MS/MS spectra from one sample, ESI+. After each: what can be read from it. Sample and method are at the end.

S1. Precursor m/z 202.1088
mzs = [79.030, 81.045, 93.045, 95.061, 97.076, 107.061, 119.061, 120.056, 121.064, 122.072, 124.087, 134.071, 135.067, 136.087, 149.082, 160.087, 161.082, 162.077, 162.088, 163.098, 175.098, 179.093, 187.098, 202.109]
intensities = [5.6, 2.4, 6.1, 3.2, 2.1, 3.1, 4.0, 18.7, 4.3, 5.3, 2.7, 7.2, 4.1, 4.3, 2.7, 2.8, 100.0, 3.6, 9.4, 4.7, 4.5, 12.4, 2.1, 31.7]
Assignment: Main product ions: 161.082 C8H9N4+, 134.071 C7H8N3+, 122.072 C6H8N3+, 120.056 C6H6N3+, 93.045 C5H5N2+, 79.030 C4H3N2+. The ion is C10H12N5+. Confidence 0.99. It comes off at 6.4 min.

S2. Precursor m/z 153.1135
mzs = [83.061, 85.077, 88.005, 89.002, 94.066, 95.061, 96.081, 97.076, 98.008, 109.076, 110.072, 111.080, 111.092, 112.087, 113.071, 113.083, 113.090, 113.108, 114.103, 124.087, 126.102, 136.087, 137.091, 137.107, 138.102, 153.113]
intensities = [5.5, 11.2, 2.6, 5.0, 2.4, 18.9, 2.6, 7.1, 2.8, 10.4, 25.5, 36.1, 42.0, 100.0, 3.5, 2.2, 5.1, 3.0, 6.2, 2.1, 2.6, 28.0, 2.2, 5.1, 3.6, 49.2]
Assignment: Fragments: 136.087 C7H10N3+, 112.087 C5H10N3+, 111.092 C6H11N2+, 110.072 C5H8N3+, 95.061 C5H7N2+, 85.077 C4H9N2+. The ion is C7H13N4+. Confidence 1.00. It comes off at 6.4 min.

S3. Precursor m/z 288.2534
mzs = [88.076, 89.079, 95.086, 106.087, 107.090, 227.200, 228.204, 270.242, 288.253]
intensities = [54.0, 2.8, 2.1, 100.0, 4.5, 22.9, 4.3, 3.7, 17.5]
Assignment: Main product ions: 106.087 C4H12NO2+, 88.076 C4H10NO+. Lauryl diethanolamide, CCCCCCCCCCCC(=O)N(CCO)CCO or a close isomer (C16H33NO3, [M+H]+). Class: Fatty Acyls. Confidence 0.99. It comes off at 6.5 min.
Structure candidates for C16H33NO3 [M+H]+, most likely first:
  Lauryl diethanolamide, CCCCCCCCCCCC(=O)N(CCO)CCO, p=0.16
  other, p=0.84

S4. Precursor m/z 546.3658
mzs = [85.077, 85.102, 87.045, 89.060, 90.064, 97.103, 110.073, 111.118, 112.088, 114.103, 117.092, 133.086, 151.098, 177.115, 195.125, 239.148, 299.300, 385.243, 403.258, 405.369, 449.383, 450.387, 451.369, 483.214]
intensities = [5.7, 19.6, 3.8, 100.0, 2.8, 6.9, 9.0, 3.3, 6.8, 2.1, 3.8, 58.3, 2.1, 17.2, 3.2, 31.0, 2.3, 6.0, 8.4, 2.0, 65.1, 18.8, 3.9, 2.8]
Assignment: Fragment formulas: 449.383 C25H53O6+, 385.243 C17H37O9+, 239.148 C10H23O6+, 133.086 C6H13O3+, 89.060 C4H9O2+, 85.102 C6H13+. Likely formula C25H52O9S ([M+NH4]+, ion C25H56NO9S+). Class: Organic sulfuric acids and derivatives. Confidence 0.91. It comes off at 6.5 min.
Structure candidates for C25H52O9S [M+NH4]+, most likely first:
  CCCCCCCCCCCCCCCOCCOCCOCCOCCOCCOS(=O)(=O)O, p=0.47
  other, p=0.53

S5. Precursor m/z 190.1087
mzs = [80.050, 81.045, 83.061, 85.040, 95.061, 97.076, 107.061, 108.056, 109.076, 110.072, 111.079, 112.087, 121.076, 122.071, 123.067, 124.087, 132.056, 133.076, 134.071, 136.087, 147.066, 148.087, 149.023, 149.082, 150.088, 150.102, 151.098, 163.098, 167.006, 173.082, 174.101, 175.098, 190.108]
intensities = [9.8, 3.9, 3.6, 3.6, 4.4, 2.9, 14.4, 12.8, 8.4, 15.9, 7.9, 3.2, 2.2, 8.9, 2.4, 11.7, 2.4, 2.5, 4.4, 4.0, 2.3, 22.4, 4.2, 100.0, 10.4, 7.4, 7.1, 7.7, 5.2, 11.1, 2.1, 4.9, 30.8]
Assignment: Main product ions: 149.082 C7H9N4+, 148.087 C8H10N3+, 110.072 C5H8N3+, 107.061 C6H7N2+. The ion is C9H12N5+. Confidence 0.97. It comes off at 6.5 min.

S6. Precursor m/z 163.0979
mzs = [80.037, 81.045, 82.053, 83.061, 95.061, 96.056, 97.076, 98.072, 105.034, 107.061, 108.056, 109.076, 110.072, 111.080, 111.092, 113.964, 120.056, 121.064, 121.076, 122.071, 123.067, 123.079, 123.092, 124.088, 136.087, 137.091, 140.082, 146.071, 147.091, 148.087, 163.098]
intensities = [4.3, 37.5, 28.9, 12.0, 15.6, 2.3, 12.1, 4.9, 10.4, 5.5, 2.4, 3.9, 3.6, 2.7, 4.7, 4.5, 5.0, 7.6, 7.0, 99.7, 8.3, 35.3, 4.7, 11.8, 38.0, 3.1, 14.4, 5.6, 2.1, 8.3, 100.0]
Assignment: Fragment formulas: 136.087 C7H10N3+, 122.071 C6H8N3+. The ion is C8H11N4+. Confidence 1.00. It comes off at 6.5 min.

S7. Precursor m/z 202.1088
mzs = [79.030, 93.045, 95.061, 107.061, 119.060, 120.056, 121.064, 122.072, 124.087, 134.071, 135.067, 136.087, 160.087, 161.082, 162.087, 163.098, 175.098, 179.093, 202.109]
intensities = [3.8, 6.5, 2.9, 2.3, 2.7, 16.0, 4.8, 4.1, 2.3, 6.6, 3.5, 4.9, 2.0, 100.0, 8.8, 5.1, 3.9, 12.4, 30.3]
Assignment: Fragments: 161.082 C8H9N4+, 134.071 C7H8N3+, 120.056 C6H6N3+. The ion is C10H12N5+. Confidence 0.99. It comes off at 6.5 min.

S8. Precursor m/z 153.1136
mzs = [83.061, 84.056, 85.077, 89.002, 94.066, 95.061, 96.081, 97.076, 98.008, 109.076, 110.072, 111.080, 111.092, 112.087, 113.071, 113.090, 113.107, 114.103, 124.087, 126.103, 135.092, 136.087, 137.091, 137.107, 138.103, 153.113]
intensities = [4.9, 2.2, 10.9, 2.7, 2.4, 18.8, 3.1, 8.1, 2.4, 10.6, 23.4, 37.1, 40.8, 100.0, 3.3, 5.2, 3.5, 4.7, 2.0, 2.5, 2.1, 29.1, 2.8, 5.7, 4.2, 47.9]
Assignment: The ion is C7H13N4+. Confidence 1.00. It comes off at 6.5 min.

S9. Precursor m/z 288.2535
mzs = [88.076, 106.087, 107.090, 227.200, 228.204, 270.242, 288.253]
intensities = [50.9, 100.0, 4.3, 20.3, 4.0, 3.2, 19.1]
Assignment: Fragment formulas: 227.200 C14H27O2+, 106.087 C4H12NO2+, 88.076 C4H10NO+. Lauryl diethanolamide, CCCCCCCCCCCC(=O)N(CCO)CCO or a close isomer (C16H33NO3, [M+H]+). Class: Fatty Acyls. Confidence 0.99. It comes off at 6.6 min.
Structure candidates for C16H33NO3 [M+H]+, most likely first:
  Lauryl diethanolamide, CCCCCCCCCCCC(=O)N(CCO)CCO, p=0.16
  other, p=0.84

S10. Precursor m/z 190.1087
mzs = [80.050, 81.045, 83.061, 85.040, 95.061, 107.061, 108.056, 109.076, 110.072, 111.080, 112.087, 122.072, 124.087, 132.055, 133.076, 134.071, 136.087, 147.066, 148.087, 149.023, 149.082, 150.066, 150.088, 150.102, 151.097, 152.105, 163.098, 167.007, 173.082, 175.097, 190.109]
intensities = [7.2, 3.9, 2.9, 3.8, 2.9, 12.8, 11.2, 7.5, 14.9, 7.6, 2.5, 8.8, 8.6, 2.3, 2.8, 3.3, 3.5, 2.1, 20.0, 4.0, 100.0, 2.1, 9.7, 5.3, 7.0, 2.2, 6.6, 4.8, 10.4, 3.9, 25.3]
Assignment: Main product ions: 149.082 C7H9N4+, 148.087 C8H10N3+. The ion is C9H12N5+. Confidence 0.97. It comes off at 6.6 min.

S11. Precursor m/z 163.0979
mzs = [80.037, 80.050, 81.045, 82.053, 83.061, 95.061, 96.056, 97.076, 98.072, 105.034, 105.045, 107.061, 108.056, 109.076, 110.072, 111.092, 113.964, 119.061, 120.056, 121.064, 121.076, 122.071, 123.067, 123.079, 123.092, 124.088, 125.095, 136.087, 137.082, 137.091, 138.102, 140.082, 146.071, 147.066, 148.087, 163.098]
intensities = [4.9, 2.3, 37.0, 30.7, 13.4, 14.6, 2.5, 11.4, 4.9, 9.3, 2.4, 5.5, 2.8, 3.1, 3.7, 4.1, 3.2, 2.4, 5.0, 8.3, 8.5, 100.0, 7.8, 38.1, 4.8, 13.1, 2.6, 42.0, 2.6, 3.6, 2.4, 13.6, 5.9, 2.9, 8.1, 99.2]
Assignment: Peaks explained: 136.087 C7H10N3+, 124.088 C6H10N3+, 122.071 C6H8N3+, 95.061 C5H7N2+, 83.061 C4H7N2+, 81.045 C4H5N2+. The ion is C8H11N4+. Confidence 1.00. It comes off at 6.6 min.

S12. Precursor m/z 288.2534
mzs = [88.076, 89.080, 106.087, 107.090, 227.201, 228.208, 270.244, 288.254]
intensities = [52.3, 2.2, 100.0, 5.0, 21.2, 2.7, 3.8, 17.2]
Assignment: Main product ions: 227.201 C14H27O2+, 106.087 C4H12NO2+, 88.076 C4H10NO+. Lauryl diethanolamide, CCCCCCCCCCCC(=O)N(CCO)CCO or a close isomer (C16H33NO3, [M+H]+). Class: Fatty Acyls. Confidence 0.99. It comes off at 6.7 min.
Structure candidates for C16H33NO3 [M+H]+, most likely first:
  Lauryl diethanolamide, CCCCCCCCCCCC(=O)N(CCO)CCO, p=0.16
  other, p=0.84

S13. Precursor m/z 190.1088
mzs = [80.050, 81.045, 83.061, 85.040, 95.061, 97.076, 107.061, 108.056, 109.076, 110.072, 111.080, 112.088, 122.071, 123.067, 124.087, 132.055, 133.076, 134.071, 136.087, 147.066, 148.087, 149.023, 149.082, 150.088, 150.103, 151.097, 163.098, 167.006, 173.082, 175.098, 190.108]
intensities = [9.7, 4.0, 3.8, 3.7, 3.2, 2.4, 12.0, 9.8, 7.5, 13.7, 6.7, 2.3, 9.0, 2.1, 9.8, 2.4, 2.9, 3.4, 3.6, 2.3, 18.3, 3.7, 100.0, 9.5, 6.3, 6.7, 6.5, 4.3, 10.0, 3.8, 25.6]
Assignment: Fragment formulas: 173.082 C9H9N4+, 149.082 C7H9N4+, 148.087 C8H10N3+, 110.072 C5H8N3+, 108.056 C5H6N3+, 107.061 C6H7N2+. The ion is C9H12N5+. Confidence 0.97. It comes off at 6.7 min.

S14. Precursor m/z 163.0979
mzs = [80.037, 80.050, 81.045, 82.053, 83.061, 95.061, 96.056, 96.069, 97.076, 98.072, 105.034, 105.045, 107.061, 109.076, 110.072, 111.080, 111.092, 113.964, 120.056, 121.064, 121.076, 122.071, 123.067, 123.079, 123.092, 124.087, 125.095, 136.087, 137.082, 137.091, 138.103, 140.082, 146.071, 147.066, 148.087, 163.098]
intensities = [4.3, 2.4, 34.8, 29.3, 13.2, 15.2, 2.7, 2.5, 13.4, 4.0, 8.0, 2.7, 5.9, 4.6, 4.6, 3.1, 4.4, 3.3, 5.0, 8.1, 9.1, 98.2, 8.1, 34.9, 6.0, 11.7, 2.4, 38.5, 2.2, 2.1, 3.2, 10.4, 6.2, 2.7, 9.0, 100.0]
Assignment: Main product ions: 136.087 C7H10N3+, 122.071 C6H8N3+, 95.061 C5H7N2+, 81.045 C4H5N2+. The ion is C8H11N4+. Confidence 1.00. It comes off at 6.7 min.

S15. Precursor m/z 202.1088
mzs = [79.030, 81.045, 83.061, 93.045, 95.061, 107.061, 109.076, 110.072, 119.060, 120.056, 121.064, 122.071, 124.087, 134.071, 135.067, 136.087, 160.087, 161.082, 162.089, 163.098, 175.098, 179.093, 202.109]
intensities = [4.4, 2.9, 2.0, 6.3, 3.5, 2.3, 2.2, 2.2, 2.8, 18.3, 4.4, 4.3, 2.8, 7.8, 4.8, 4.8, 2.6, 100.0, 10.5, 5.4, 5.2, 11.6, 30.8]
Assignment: Peaks explained: 161.082 C8H9N4+, 134.071 C7H8N3+, 120.056 C6H6N3+, 93.045 C5H5N2+. The ion is C10H12N5+. Confidence 0.99. It comes off at 6.7 min.

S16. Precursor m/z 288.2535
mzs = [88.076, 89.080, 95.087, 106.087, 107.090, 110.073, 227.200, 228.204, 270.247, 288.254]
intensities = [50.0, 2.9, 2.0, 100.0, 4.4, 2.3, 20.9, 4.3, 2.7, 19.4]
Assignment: Assigned ions: 227.200 C14H27O2+, 106.087 C4H12NO2+, 88.076 C4H10NO+. Lauryl diethanolamide, CCCCCCCCCCCC(=O)N(CCO)CCO or a close isomer (C16H33NO3, [M+H]+). Class: Fatty Acyls. Confidence 0.99. It comes off at 6.8 min.
Structure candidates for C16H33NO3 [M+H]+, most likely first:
  Lauryl diethanolamide, CCCCCCCCCCCC(=O)N(CCO)CCO, p=0.16
  other, p=0.84

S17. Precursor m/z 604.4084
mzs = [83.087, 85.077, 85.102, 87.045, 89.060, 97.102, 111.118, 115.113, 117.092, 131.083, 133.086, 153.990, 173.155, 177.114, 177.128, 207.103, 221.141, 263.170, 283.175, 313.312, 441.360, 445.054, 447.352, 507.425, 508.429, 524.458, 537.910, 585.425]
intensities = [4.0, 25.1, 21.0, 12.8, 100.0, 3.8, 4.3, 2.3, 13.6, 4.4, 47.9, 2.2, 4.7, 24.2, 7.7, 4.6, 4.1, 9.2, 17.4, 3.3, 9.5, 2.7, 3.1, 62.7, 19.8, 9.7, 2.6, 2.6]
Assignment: Assigned ions: 507.425 C28H59O7+, 89.060 C4H9O2+. The ion is C28H62NO10S+. Class: Organic sulfuric acids and derivatives. Confidence 0.91. It comes off at 6.8 min.

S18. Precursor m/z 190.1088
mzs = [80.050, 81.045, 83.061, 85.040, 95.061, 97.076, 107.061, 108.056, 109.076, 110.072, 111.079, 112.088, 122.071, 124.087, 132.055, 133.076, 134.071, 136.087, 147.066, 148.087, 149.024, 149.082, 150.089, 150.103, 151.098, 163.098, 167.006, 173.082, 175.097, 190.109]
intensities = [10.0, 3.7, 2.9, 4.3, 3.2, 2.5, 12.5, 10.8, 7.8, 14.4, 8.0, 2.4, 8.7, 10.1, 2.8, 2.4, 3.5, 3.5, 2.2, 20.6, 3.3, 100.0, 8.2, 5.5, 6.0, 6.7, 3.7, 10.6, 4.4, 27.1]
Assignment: Peaks explained: 173.082 C9H9N4+, 149.082 C7H9N4+, 148.087 C8H10N3+, 110.072 C5H8N3+, 108.056 C5H6N3+, 107.061 C6H7N2+. The ion is C9H12N5+. Confidence 0.97. It comes off at 6.8 min.

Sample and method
Listed for the study as a whole: Homo sapiens, environmental samples
Mass spectrometer: Orbitrap (Q-Exactive)
Study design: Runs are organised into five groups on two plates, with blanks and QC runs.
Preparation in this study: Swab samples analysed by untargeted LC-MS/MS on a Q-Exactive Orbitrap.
Material: swab
Repository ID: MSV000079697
